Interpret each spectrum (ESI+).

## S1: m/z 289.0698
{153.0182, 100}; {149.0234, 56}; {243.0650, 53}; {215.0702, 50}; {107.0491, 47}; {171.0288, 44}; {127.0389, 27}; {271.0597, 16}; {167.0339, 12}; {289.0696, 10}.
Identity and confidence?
C15H12O6, seen as [M+H]+. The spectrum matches Dihydrokaempferol, O=C1c2c(O)cc(O)cc2OC(c2ccc(O)cc2)C1O (MSI level 2). Compound class: Phenylpropanoids and polyketides > Flavonoids. Retention 1.8 min.
Peak assignments: 107.0491: C7H7O+ | 127.0389: C6H7O3+ | 149.0234: C8H5O3+ | 153.0182: C7H5O4+ | 167.0339: C8H7O4+ | 215.0702: C13H11O3+ (C2H2O3 lost) | 243.0650: C14H11O4+ (CH2O2 lost) | 271.0597: C15H11O5+ (H2O lost) | 289.0696: precursor

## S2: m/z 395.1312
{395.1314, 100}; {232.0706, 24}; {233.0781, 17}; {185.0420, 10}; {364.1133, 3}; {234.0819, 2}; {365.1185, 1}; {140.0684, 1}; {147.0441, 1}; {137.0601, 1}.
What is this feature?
[M+Na]+, C17H24O9, COc1cc(C=CCO)cc(OC)c1OC1OC(CO)C(O)C(O)C1O, Syringin [level 2] Regioisomers cannot be ruled out by MS2. Compound class: Organooxygen compounds. Retention 1.7 min.
Peak assignments: 185.0420: C6H10NaO5+ | 232.0706: C11H13NaO4+• | 233.0781: C11H14NaO4+ | 364.1133: C16H21NaO8+• | 395.1314: precursor

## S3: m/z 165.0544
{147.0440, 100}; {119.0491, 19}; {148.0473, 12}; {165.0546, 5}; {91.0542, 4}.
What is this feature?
Composition C9H9O3+; not identified further. Likely class: Cinnamic acids and derivatives. Retention 1.9 min.
Peak assignments: 91.0542: C7H7+ (C2H2O3 lost) | 119.0491: C8H7O+ (CH2O2 lost) | 147.0440: C9H7O2+ (H2O lost) | 165.0546: precursor

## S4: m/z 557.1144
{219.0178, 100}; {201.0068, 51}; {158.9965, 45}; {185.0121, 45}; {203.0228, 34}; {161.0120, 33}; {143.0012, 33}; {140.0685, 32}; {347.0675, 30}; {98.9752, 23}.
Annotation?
Unassigned. Retention 1.9 min.

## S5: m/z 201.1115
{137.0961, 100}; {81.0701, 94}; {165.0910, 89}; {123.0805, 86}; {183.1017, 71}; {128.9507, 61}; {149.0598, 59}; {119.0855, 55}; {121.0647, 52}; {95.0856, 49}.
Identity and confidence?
Composition C10H17O4+; not identified further. Retention 1.7 min.
Peak assignments: 81.0701: C6H9+ | 95.0856: C7H11+ | 119.0855: C9H11+ (CH6O4 lost) | 121.0647: C8H9O+ (C2H8O3 lost) | 123.0805: C8H11O+ (C2H6O3 lost) | 137.0961: C9H13O+ (CH2O2 + H2O lost) | 149.0598: C9H9O2+ (CH8O2 lost) | 165.0910: C10H13O2+ (2 H2O lost) | 183.1017: C10H15O3+ (H2O lost)

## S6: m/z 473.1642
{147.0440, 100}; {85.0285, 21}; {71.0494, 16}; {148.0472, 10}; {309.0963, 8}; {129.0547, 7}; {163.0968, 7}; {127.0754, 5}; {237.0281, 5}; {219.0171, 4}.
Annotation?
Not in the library, but it fragments like 1,5-anhydro-2-O-(6-O-benzoyl-alpha-L-galactopyranosyl)-D-glucitol (O=C(OCC1OC(OC2COC(CO)C(O)C2O)C(O)C(O)C1O)c1ccccc1) offset by +42.0106 = +C2H2O. Formula C21H28O12, [M+H]+. The formula is firmer than the structure. Retention 1.8 min.
Peak assignments: 85.0285: C4H5O2+ | 147.0440: C9H7O2+ | 309.0963: C15H17O7+

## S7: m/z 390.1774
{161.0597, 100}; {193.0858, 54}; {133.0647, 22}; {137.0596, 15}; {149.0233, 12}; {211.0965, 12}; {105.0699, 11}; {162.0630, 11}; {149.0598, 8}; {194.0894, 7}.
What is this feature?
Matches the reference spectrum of Syringin. Formula C17H24O9, ion [M+NH4]+, structure COc1cc(C=CCO)cc(OC)c1OC1OC(CO)C(O)C(O)C1O. Regioisomers cannot be ruled out by MS2. Compound class: Organic oxygen compounds / Organooxygen compounds. Retention 1.7 min.
Peak assignments: 105.0699: C8H9+ | 133.0647: C9H9O+ | 149.0598: C9H9O2+ | 161.0597: C10H9O2+ | 193.0858: C11H13O3+ | 211.0965: C11H15O4+

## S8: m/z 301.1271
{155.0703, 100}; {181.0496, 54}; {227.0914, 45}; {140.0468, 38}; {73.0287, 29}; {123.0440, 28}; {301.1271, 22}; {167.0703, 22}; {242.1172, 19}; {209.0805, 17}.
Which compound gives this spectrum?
C14H21O7+; most likely C14H20O7 as [M+H]+. No structure assigned. Likely class: Organooxygen compounds. Retention 1.9 min.
Peak assignments: 73.0287: C3H5O2+ | 123.0440: C7H7O2+ | 140.0468: C7H8O3+• | 155.0703: C8H11O3+ | 167.0703: C9H11O3+ | 181.0496: C9H9O4+ | 209.0805: C11H13O4+ (C3H8O3 lost) | 227.0914: C11H15O5+ (C3H6O2 lost) | 301.1271: precursor
Possible structures for C14H20O7 [M+H]+ (probability): 0.08 COc1cc(C(=O)CCO)cc(OC)c1OC(CO)CO (in silico) | 0.06 COc1cc(C(=O)CCOCC(O)CO)cc(OC)c1O (in silico) | 0.86 not listed

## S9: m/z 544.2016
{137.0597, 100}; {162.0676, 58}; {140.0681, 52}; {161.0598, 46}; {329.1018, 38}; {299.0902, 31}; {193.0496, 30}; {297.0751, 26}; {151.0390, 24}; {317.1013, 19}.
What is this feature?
C24H34NO13+; most likely C24H30O13 as [M+NH4]+. No structure assigned. Likely class: Lignan glycosides. Retention 1.7 min.
Peak assignments: 137.0597: C8H9O2+ | 151.0390: C8H7O3+ | 161.0598: C10H9O2+ | 162.0676: C10H10O2+• | 193.0496: C10H9O4+ | 297.0751: C17H13O5+ | 299.0902: C17H15O5+ | 317.1013: C17H17O6+

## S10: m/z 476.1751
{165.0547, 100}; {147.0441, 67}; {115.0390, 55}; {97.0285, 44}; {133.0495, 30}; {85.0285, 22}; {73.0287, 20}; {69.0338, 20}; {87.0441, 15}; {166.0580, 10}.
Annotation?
C20H30NO12+; most likely C20H26O12 as [M+NH4]+. No structure assigned. Retention 1.8 min.
Peak assignments: 69.0338: C4H5O+ | 73.0287: C3H5O2+ | 85.0285: C4H5O2+ | 87.0441: C4H7O2+ | 97.0285: C5H5O2+ | 115.0390: C5H7O3+ | 133.0495: C5H9O4+ | 147.0441: C9H7O2+ | 165.0547: C9H9O3+
Possible structures for C20H26O12 [M+NH4]+ (probability): 0.12 p-Coumaric acid 4-[apiosyl-(1->2)-glucoside], O=C(O)C=Cc1ccc(OC2OC(CO)C(O)C(O)C2OC2OCC(O)(CO)C2O)cc1 | 0.06 O=C(O)C=Cc1ccc(OC2OC(COC3OCC(O)(CO)C3O)C(O)C(O)C2O)cc1 (in silico) | 0.03 O=C(C=Cc1ccc(O)cc1)OC1OC(COC2OCC(O)(CO)C2O)C(O)C(O)C1O (in silico) | 0.03 O=C(O)C=Cc1ccccc1OC1OC(COC2OCC(O)(CO)C2O)C(O)C(O)C1O (in silico) | 0.76 not listed

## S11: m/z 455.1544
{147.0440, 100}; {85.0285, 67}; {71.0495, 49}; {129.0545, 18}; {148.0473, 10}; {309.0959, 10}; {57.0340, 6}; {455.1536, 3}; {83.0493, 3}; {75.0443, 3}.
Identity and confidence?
Composition C21H27O11+; not identified further. Retention 1.7 min.
Peak assignments: 57.0340: C3H5O+ | 71.0495: C4H7O+ | 85.0285: C4H5O2+ | 129.0545: C6H9O3+ | 147.0440: C9H7O2+ | 309.0959: C15H17O7+ | 455.1536: precursor

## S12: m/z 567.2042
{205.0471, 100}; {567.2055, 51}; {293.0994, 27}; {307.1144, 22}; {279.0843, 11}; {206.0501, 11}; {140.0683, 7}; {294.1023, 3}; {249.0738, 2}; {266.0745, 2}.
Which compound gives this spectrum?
C25H36NaO13+; most likely C25H36O13 as [M+Na]+. No structure assigned. Retention 1.8 min.
Peak assignments: 205.0471: C9H10NaO4+ | 279.0843: C12H16NaO6+ | 293.0994: C13H18NaO6+ | 307.1144: C14H20NaO6+ | 567.2055: precursor

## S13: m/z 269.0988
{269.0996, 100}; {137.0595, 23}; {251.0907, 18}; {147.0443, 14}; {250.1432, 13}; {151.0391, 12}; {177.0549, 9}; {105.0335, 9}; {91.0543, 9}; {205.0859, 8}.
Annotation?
Composition C11H18NaO6+; not identified further. This ion alone may not settle the call. Retention 1.7 min.
Peak assignments: 91.0543: C7H7+ | 105.0335: C7H5O+ | 137.0595: C8H9O2+ | 147.0443: C9H7O2+ | 151.0391: C8H7O3+ | 177.0549: C10H9O3+ (CH9NaO3 lost) | 269.0996: precursor

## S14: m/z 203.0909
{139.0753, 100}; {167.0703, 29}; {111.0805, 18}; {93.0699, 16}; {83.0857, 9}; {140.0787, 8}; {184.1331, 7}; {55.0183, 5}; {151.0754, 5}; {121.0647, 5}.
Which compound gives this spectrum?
C9H15O5+; most likely C9H14O5 as [M+H]+. No structure assigned. Retention 1.6 min.
Peak assignments: 55.0183: C3H3O+ | 83.0857: C6H11+ | 93.0699: C7H9+ | 111.0805: C7H11O+ (C2H4O4 lost) | 121.0647: C8H9O+ (CH6O4 lost) | 139.0753: C8H11O2+ (CH2O2 + H2O lost) | 167.0703: C9H11O3+ (2 H2O lost)

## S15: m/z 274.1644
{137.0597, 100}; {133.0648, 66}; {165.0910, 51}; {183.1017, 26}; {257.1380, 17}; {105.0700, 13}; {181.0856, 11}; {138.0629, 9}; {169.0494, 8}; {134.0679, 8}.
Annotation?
Composition C13H24NO5+; not identified further. Retention 2.0 min.
Peak assignments: 105.0700: C8H9+ | 133.0648: C9H9O+ | 137.0597: C8H9O2+ | 165.0910: C10H13O2+ | 181.0856: C10H13O3+ (C3H11NO2 lost) | 183.1017: C10H15O3+ (C3H9NO2 lost) | 257.1380: C13H21O5+ (NH3 lost)

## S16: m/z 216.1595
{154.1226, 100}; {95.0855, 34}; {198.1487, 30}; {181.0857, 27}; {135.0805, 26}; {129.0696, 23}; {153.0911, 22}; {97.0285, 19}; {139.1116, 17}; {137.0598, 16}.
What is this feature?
Composition C11H22NO3+; not identified further. Retention 2.0 min.
Peak assignments: 95.0855: C7H11+ | 97.0285: C5H5O2+ | 135.0805: C9H11O+ (C2H11NO2 lost) | 139.1116: C9H15O+ (C2H7NO2 lost) | 153.0911: C9H13O2+ (C2H9NO lost) | 154.1226: C9H16NO+ (C2H6O2 lost) | 198.1487: C11H20NO2+ (H2O lost)

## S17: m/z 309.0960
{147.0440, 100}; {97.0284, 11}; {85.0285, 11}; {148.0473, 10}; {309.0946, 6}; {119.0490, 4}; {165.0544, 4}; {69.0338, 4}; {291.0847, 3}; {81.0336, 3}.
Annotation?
Composition C15H17O7+; not identified further. Likely class: Cinnamic acids and derivatives. Retention 1.8 min.
Peak assignments: 85.0285: C4H5O2+ | 97.0284: C5H5O2+ | 119.0490: C8H7O+ | 147.0440: C9H7O2+ | 165.0544: C9H9O3+ | 309.0946: precursor

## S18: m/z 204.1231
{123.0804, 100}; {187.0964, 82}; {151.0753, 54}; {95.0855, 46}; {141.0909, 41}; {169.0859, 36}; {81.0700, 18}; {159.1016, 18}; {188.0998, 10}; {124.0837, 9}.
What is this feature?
Composition C9H18NO4+; not identified further. Retention 2.0 min.
Peak assignments: 81.0700: C6H9+ | 95.0855: C7H11+ | 123.0804: C8H11O+ (CH7NO3 lost) | 141.0909: C8H13O2+ (CH5NO2 lost) | 151.0753: C9H11O2+ (2 H2O + NH3 lost) | 159.1016: C8H15O3+ (CH3NO lost) | 169.0859: C9H13O3+ (H2O + NH3 lost) | 187.0964: C9H15O4+ (NH3 lost)

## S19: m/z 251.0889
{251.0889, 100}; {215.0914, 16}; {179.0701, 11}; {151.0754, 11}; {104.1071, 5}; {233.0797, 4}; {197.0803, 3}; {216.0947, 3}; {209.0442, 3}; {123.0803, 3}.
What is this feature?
C11H16NaO5+; most likely C11H16O5 as [M+Na]+. No structure assigned. Retention 1.9 min.
Peak assignments: 123.0803: C8H11O+ | 151.0754: C9H11O2+ | 179.0701: C10H11O3+ (CH5NaO2 lost) | 197.0803: C10H13O4+ (CH3NaO lost) | 215.0914: C10H15O5+ (CHNa lost) | 233.0797: C11H14NaO4+ (H2O lost) | 251.0889: precursor

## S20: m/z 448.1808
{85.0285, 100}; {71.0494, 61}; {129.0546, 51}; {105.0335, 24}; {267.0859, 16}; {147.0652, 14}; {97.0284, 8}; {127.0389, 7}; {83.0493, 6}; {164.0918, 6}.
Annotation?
C19H30NO11+; most likely C19H26O11 as [M+NH4]+. No structure assigned. Likely class: Organooxygen compounds. Retention 1.9 min.
Peak assignments: 71.0494: C4H7O+ | 83.0493: C5H7O+ | 85.0285: C4H5O2+ | 97.0284: C5H5O2+ | 105.0335: C7H5O+ | 127.0389: C6H7O3+ | 129.0546: C6H9O3+ | 147.0652: C6H11O4+ | 164.0918: C6H14NO4+ | 267.0859: C13H15O6+

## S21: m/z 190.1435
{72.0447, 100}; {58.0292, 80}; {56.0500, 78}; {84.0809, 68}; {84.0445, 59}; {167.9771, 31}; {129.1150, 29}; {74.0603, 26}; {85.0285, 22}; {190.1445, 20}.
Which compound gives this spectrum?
C9H20NO3+; most likely C9H19NO3 as [M+H]+. No structure assigned. Retention 1.9 min.
Peak assignments: 56.0500: C3H6N+ | 58.0292: C2H4NO+ | 72.0447: C3H6NO+ | 74.0603: C3H8NO+ | 84.0445: C4H6NO+ | 84.0809: C5H10N+ | 85.0285: C4H5O2+ | 190.1445: precursor

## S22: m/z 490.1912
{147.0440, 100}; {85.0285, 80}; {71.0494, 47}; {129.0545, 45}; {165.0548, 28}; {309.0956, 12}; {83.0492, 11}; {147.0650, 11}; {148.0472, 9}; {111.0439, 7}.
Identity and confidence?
C21H32NO12+; most likely C21H28O12 as [M+NH4]+. No structure assigned. Retention 1.8 min.
Peak assignments: 71.0494: C4H7O+ | 83.0492: C5H7O+ | 85.0285: C4H5O2+ | 111.0439: C6H7O2+ | 129.0545: C6H9O3+ | 147.0440: C9H7O2+ | 147.0650: C6H11O4+ | 165.0548: C9H9O3+ | 309.0956: C15H17O7+

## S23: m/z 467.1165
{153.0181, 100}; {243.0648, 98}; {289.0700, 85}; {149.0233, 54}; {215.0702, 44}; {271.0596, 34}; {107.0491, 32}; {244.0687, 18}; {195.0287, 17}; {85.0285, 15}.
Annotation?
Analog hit: Hovetrichoside C | O=C1c2c(OC3OC(CO)C(O)C(O)C3O)cc(O)cc2OC1(O)Cc1ccc(O)cc1 | [M+H]+ | delta +15.9949 | +O. So [M+H]+ of C21H22O12. Treat the relationship as a lead only. Retention 1.8 min.
Peak assignments: 85.0285: C4H5O2+ | 107.0491: C7H7O+ | 149.0233: C8H5O3+ | 153.0181: C7H5O4+ | 215.0702: C13H11O3+ | 243.0648: C14H11O4+ | 271.0596: C15H11O5+ | 289.0700: C15H13O6+

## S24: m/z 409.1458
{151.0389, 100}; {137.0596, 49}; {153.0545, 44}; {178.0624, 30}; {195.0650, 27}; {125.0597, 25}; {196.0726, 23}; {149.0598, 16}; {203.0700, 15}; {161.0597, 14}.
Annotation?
C20H25O9+; most likely C20H24O9 as [M+H]+. No structure assigned. Retention 1.9 min.
Peak assignments: 125.0597: C7H9O2+ | 137.0596: C8H9O2+ | 149.0598: C9H9O2+ | 151.0389: C8H7O3+ | 153.0545: C8H9O3+ | 161.0597: C10H9O2+ | 178.0624: C10H10O3+• | 195.0650: C10H11O4+ | 196.0726: C10H12O4+• | 203.0700: C12H11O3+
Possible structures for C20H24O9 [M+H]+ (probability): 0.14 COc1cc(C(=O)C(CO)Oc2ccc(C(O)C(O)CO)cc2OC)ccc1O (in silico) | 0.86 not listed

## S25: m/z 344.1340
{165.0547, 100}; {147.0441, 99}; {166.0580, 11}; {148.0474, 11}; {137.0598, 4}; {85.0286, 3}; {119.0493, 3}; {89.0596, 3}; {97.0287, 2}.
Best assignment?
C15H22NO8+; most likely C15H18O8 as [M+NH4]+. No structure assigned. Likely class: Organooxygen compounds. Retention 1.7 min.
Peak assignments: 147.0441: C9H7O2+ | 165.0547: C9H9O3+
Possible structures for C15H18O8 [M+NH4]+ (probability): 0.30 O=C(O)C=Cc1ccc(OC2OC(CO)C(O)C(O)C2O)cc1 | 0.08 Coumaroyl Hexoside, O=C(C=Cc1ccc(O)cc1)OC1OC(CO)C(O)C(O)C1O | 0.05 O=C(O)C=Cc1ccccc1OC1OC(CO)C(O)C(O)C1O | 0.57 not listed

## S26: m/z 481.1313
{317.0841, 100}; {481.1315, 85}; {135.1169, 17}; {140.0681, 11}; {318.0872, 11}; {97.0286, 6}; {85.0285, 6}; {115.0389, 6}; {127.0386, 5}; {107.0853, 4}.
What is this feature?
C20H26NaO12+; most likely C20H26O12 as [M+Na]+. No structure assigned. Retention 1.8 min.
Peak assignments: 85.0285: C4H5O2+ | 97.0286: C5H5O2+ | 107.0853: C8H11+ | 115.0389: C5H7O3+ | 127.0386: C6H7O3+ | 135.1169: C10H15+ | 317.0841: C11H18NaO9+ | 481.1315: precursor
Possible structures for C20H26O12 [M+Na]+ (probability): 0.13 7-Hydroxy-4-methylphthalide O-[arabinosyl-(1->6)-glucoside], Cc1ccc(OC2OC(COC3OCC(O)C(O)C3O)C(O)C(O)C2O)c2c1COC2=O | 0.11 O=C(C=Cc1ccc(O)cc1)OC1OC(COC2OCC(O)(CO)C2O)C(O)C(O)C1O (in silico) | 0.05 p-Coumaric acid 4-[apiosyl-(1->2)-glucoside], O=C(O)C=Cc1ccc(OC2OC(CO)C(O)C(O)C2OC2OCC(O)(CO)C2O)cc1 | 0.71 not listed

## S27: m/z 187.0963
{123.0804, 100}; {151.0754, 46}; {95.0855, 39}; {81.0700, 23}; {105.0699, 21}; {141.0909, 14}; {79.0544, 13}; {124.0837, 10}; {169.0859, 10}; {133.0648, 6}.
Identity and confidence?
C9H15O4+; most likely C9H14O4 as [M+H]+. No structure assigned. Retention 1.8 min.
Peak assignments: 79.0544: C6H7+ | 81.0700: C6H9+ | 95.0855: C7H11+ (C2H4O4 lost) | 105.0699: C8H9+ (CH6O4 lost) | 123.0804: C8H11O+ (CH2O2 + H2O lost) | 133.0648: C9H9O+ (3 H2O lost) | 141.0909: C8H13O2+ (CH2O2 lost) | 151.0754: C9H11O2+ (2 H2O lost) | 169.0859: C9H13O3+ (H2O lost)

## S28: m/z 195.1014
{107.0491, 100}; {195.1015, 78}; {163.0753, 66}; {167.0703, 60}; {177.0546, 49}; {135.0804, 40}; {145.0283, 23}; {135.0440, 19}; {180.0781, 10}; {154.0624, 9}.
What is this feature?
Composition C11H15O3+; not identified further. Retention 1.9 min.
Peak assignments: 107.0491: C7H7O+ (C4H8O2 lost) | 135.0440: C8H7O2+ (C3H8O lost) | 135.0804: C9H11O+ (C2H4O2 lost) | 163.0753: C10H11O2+ (CH4O lost) | 167.0703: C9H11O3+ (C2H4 lost) | 195.1015: precursor

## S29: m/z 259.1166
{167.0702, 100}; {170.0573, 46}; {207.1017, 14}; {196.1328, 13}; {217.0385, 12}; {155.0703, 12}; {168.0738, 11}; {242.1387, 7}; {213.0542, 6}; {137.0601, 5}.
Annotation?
C12H19O6+; most likely C12H18O6 as [M+H]+. No structure assigned. Retention 1.6 min.
Peak assignments: 137.0601: C8H9O2+ | 155.0703: C8H11O3+ | 167.0702: C9H11O3+ (C3H8O3 lost) | 170.0573: C8H10O4+•

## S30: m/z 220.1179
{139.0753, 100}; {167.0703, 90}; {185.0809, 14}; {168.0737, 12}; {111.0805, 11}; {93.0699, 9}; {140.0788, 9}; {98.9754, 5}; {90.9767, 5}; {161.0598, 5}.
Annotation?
C9H18NO5+; most likely C9H14O5 as [M+NH4]+. No structure assigned. Retention 1.6 min.
Peak assignments: 93.0699: C7H9+ | 111.0805: C7H11O+ | 139.0753: C8H11O2+ (CH7NO3 lost) | 167.0703: C9H11O3+ (2 H2O + NH3 lost) | 185.0809: C9H13O4+ (H2O + NH3 lost)
Possible structures for C9H14O5 [M+NH4]+ (probability): 0.05 4-oxononanedioic acid, O=C(O)CCCCC(=O)CCC(=O)O | 0.05 5-oxononanedioic acid, O=C(O)CCCC(=O)CCCC(=O)O | 0.90 not listed

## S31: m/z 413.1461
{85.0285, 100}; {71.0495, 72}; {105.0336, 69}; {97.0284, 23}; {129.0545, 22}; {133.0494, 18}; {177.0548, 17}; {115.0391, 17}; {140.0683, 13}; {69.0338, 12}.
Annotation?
Composition C19H25O10+; not identified further. Retention 1.7 min.
Peak assignments: 69.0338: C4H5O+ | 71.0495: C4H7O+ | 85.0285: C4H5O2+ | 97.0284: C5H5O2+ | 105.0336: C7H5O+ | 115.0391: C5H7O3+ | 129.0545: C6H9O3+ | 133.0494: C5H9O4+ | 177.0548: C10H9O3+

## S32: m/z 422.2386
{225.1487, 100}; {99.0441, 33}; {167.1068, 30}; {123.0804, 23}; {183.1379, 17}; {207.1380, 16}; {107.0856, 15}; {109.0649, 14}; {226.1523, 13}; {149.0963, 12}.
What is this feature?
C19H36NO9+; most likely C19H32O9 as [M+NH4]+. No structure assigned. Retention 1.7 min.
Peak assignments: 99.0441: C5H7O2+ | 107.0856: C8H11+ | 109.0649: C7H9O+ | 123.0804: C8H11O+ | 149.0963: C10H13O+ | 167.1068: C10H15O2+ | 183.1379: C11H19O2+ | 207.1380: C13H19O2+ | 225.1487: C13H21O3+

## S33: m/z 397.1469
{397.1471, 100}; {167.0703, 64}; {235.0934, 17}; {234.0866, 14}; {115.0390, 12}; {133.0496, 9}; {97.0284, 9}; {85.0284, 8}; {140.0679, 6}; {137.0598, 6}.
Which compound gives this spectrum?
C17H26NaO9+; most likely C17H26O9 as [M+Na]+. No structure assigned. Retention 1.7 min.
Peak assignments: 85.0284: C4H5O2+ | 97.0284: C5H5O2+ | 115.0390: C5H7O3+ | 133.0496: C5H9O4+ | 137.0598: C8H9O2+ | 167.0703: C9H11O3+ | 234.0866: C11H15NaO4+• | 235.0934: C11H16NaO4+ | 397.1471: precursor
Possible structures for C17H26O9 [M+Na]+ (probability): 0.41 Dihydrosyringin, COc1cc(CCCO)cc(OC)c1OC1OC(CO)C(O)C(O)C1O | 0.59 not listed

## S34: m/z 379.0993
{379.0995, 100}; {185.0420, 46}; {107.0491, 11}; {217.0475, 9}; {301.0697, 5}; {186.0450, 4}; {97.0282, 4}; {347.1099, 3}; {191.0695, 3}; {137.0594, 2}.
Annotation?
C16H20NaO9+; most likely C16H20O9 as [M+Na]+. No structure assigned. Retention 1.8 min.
Peak assignments: 97.0282: C5H5O2+ | 107.0491: C7H7O+ | 185.0420: C6H10NaO5+ | 191.0695: C11H11O3+ | 217.0475: C10H10NaO4+ | 379.0995: precursor
Possible structures for C16H20O9 [M+Na]+ (probability): 0.07 Feruloyl Hexoside, COc1cc(C=CC(=O)OC2OC(CO)C(O)C(O)C2O)ccc1O | 0.05 COc1cc(C=CC(=O)O)ccc1OC1OC(CO)C(O)C(O)C1O | 0.88 not listed

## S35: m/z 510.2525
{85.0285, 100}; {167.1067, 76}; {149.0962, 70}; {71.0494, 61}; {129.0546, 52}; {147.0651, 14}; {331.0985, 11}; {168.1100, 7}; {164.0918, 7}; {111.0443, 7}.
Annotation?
C22H40NO12+; most likely C22H36O12 as [M+NH4]+. No structure assigned. Retention 1.6 min.
Peak assignments: 71.0494: C4H7O+ | 85.0285: C4H5O2+ | 111.0443: C6H7O2+ | 129.0546: C6H9O3+ | 147.0651: C6H11O4+ | 149.0962: C10H13O+ | 164.0918: C6H14NO4+ | 167.1067: C10H15O2+

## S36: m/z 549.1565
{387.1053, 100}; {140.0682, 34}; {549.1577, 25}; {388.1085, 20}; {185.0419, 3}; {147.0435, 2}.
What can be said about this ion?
No confident match or formula. Retention 1.7 min.

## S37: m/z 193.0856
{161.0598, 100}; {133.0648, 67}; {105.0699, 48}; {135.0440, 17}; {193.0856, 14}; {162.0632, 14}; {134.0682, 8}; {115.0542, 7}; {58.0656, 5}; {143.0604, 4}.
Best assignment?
Composition C11H13O3+; not identified further. Retention 1.7 min.
Peak assignments: 105.0699: C8H9+ (C3H4O3 lost) | 115.0542: C9H7+ (C2H6O3 lost) | 133.0648: C9H9O+ (C2H4O2 lost) | 135.0440: C8H7O2+ (C3H6O lost) | 161.0598: C10H9O2+ (CH4O lost) | 193.0856: precursor

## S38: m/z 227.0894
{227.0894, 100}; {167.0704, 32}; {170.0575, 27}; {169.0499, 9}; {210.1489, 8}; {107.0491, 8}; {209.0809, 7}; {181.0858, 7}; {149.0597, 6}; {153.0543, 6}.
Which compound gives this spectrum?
C9H16NaO5+; most likely C9H16O5 as [M+Na]+. No structure assigned. This ion alone may not settle the call. Retention 1.8 min.
Peak assignments: 107.0491: C7H7O+ | 149.0597: C9H9O2+ (H7NaO3 lost) | 153.0543: C8H9O3+ (CH7NaO2 lost) | 167.0704: C9H11O3+ (H5NaO2 lost) | 227.0894: precursor

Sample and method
Organism: Mus musculus
Instrument: Q Exactive
Preparation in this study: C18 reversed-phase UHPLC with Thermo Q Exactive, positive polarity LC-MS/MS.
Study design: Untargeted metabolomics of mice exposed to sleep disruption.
Treatment: sleep disruption (group not specified)
Method: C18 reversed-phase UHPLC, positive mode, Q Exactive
Strain: C57BL/6N
Project: ONR MouseStudy
